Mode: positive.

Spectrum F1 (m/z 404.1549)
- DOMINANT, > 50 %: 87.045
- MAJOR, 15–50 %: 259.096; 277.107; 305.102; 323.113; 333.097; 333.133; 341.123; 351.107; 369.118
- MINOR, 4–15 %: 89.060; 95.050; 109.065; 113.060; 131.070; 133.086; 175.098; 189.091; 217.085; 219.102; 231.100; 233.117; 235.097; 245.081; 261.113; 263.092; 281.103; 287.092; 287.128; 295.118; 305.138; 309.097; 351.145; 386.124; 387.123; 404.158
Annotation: Likely formula C17H22O10 ([M+NH4]+, ion C17H26NO10+). RT = 3.3 min.
Assigned peaks: 87.045 C4H7O2+; 89.060 C4H9O2+; 95.050 C6H7O+; 109.065 C7H9O+; 113.060 C6H9O2+; 131.070 C6H11O3+; 133.086 C6H13O3+; 175.098 C8H15O4+; 189.091 C12H13O2+; 219.102 C13H15O3+; 233.117 C14H17O3+; 235.097 C13H15O4+; 245.081 C14H13O4+; 261.113 C15H17O4+; 263.092 C14H15O5+; 281.103 C14H17O6+; 287.092 C16H15O5+; 295.118 C15H19O6+; 305.102 C16H17O6+; 323.113 C16H19O7+; 404.158 precursor

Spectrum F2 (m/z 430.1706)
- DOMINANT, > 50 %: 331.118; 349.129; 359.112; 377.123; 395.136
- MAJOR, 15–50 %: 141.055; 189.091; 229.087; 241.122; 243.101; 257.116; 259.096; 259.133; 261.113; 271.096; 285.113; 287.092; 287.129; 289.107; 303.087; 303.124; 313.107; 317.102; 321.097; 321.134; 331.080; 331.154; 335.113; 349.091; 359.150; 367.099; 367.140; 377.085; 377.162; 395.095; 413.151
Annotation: Likely formula C19H24O10 ([M+NH4]+, ion C19H28NO10+). RT = 3.3 min.
Assigned peaks: 141.055 C7H9O3+; 189.091 C12H13O2+; 229.087 C14H13O3+; 241.122 C16H17O2+; 259.133 C16H19O3+; 261.113 C15H17O4+; 285.113 C17H17O4+; 287.092 C16H15O5+; 287.129 C17H19O4+; 289.107 C16H17O5+; 303.087 C16H15O6+; 303.124 C17H19O5+; 313.107 C18H17O5+; 317.102 C17H17O6+; 321.134 C17H21O6+; 331.118 C18H19O6+; 335.113 C17H19O7+; 349.129 C18H21O7+; 367.140 C18H23O8+; 377.123 C19H21O8+; 395.136 C19H23O9+

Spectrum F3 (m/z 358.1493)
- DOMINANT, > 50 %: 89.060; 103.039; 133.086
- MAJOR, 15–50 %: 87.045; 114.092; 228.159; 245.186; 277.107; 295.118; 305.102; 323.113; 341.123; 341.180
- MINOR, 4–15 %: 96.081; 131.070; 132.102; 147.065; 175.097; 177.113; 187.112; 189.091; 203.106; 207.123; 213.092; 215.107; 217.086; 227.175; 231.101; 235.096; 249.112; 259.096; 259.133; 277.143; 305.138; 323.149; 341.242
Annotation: Ion formula C16H24NO8+; adduct and structure open. RT = 3.3 min.
Assigned peaks: 87.045 C4H7O2+; 89.060 C4H9O2+; 103.039 C4H7O3+; 131.070 C6H11O3+; 133.086 C6H13O3+; 147.065 C6H11O4+; 175.097 C8H15O4+; 177.113 C8H17O4+; 187.112 C13H15O+; 189.091 C12H13O2+; 207.123 C9H19O5+; 213.092 C14H13O2+; 215.107 C14H15O2+; 217.086 C13H13O3+; 228.159 C12H22NO3+; 231.101 C14H15O3+; 249.112 C14H17O4+; 277.107 C15H17O5+; 295.118 C15H19O6+; 305.102 C16H17O6+; 323.113 C16H19O7+

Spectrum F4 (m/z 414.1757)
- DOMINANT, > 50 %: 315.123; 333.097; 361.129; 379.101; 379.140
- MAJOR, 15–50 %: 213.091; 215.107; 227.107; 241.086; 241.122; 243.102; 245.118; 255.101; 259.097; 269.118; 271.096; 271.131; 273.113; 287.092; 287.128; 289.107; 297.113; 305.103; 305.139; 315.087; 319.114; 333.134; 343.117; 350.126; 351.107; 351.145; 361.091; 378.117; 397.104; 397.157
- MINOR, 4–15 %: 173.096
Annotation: Likely formula C19H24O9 ([M+NH4]+, ion C19H28NO9+). RT = 3.4 min.
Assigned peaks: 173.096 C12H13O+; 213.091 C14H13O2+; 215.107 C14H15O2+; 227.107 C15H15O2+; 241.122 C16H17O2+; 245.118 C15H17O3+; 269.118 C17H17O3+; 271.096 C16H15O4+; 273.113 C16H17O4+; 287.092 C16H15O5+; 287.128 C17H19O4+; 289.107 C16H17O5+; 297.113 C18H17O4+; 305.103 C16H17O6+; 305.139 C17H21O5+; 315.087 C17H15O6+; 315.123 C18H19O5+; 333.134 C18H21O6+; 351.145 C18H23O7+; 361.129 C19H21O7+; 379.140 C19H23O8+

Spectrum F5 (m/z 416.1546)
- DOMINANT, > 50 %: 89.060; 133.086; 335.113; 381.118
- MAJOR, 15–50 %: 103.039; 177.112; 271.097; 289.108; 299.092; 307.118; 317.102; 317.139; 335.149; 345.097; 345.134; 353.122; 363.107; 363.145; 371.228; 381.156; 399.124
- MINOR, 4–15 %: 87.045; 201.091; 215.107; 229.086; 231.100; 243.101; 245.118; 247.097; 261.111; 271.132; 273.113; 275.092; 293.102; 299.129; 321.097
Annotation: Likely formula C18H22O10 ([M+NH4]+, ion C18H26NO10+). RT = 3.4 min.
Assigned peaks: 87.045 C4H7O2+; 89.060 C4H9O2+; 103.039 C4H7O3+; 133.086 C6H13O3+; 177.112 C8H17O4+; 201.091 C13H13O2+; 215.107 C14H15O2+; 245.118 C15H17O3+; 247.097 C14H15O4+; 271.097 C16H15O4+; 273.113 C16H17O4+; 275.092 C15H15O5+; 289.108 C16H17O5+; 293.102 C15H17O6+; 299.092 C17H15O5+; 307.118 C16H19O6+; 317.102 C17H17O6+; 321.097 C16H17O7+; 335.113 C17H19O7+; 345.097 C18H17O7+

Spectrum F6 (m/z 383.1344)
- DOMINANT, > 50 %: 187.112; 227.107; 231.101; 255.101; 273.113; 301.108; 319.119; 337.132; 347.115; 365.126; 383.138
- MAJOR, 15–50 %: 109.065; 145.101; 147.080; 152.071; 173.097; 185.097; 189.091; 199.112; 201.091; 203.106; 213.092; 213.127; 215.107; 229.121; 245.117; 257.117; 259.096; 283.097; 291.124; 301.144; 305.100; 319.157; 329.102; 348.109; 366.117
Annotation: Unknown. RT = 3.6 min

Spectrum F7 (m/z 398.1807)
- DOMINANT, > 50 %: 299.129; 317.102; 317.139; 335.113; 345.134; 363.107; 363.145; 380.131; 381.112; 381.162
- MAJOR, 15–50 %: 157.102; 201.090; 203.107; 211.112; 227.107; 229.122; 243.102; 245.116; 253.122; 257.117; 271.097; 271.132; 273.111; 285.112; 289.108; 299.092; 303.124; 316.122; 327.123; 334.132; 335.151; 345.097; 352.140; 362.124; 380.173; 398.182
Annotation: Ion formula C19H28NO8+; adduct and structure open. RT = 3.6 min.
Assigned peaks: 157.102 C12H13+; 203.107 C13H15O2+; 211.112 C15H15O+; 229.122 C15H17O2+; 253.122 C17H17O2+; 271.097 C16H15O4+; 285.112 C17H17O4+; 289.108 C16H17O5+; 299.092 C17H15O5+; 299.129 C18H19O4+; 303.124 C17H19O5+; 317.102 C17H17O6+; 317.139 C18H21O5+; 327.123 C19H19O5+; 335.113 C17H19O7+; 345.134 C19H21O6+; 352.140 C17H22NO7+; 363.145 C19H23O7+; 398.182 precursor

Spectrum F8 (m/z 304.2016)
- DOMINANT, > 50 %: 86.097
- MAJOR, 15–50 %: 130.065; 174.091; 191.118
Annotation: Likely formula C17H25N3O2 ([M+H]+, ion C17H26N3O2+). Class: Carboxylic acids and derivatives. RT = 3.6 min.
Assigned peaks: 86.097 C5H12N+; 130.065 C9H8N+; 174.091 C11H12NO+; 191.118 C11H15N2O+

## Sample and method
Source given for the study: environmental samples
Instrument: Q Exactive
Study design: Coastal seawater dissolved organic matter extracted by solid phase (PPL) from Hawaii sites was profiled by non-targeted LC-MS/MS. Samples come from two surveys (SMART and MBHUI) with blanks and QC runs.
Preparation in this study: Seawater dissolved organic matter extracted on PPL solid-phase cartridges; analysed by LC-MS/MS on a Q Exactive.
Setting: coastal survey (MBHUI)
Extract: PPL solid phase extraction
Material: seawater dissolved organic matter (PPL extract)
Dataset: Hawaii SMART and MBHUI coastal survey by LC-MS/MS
Keywords: DOM, Hawaii, Non-targeted LC-MS/MS
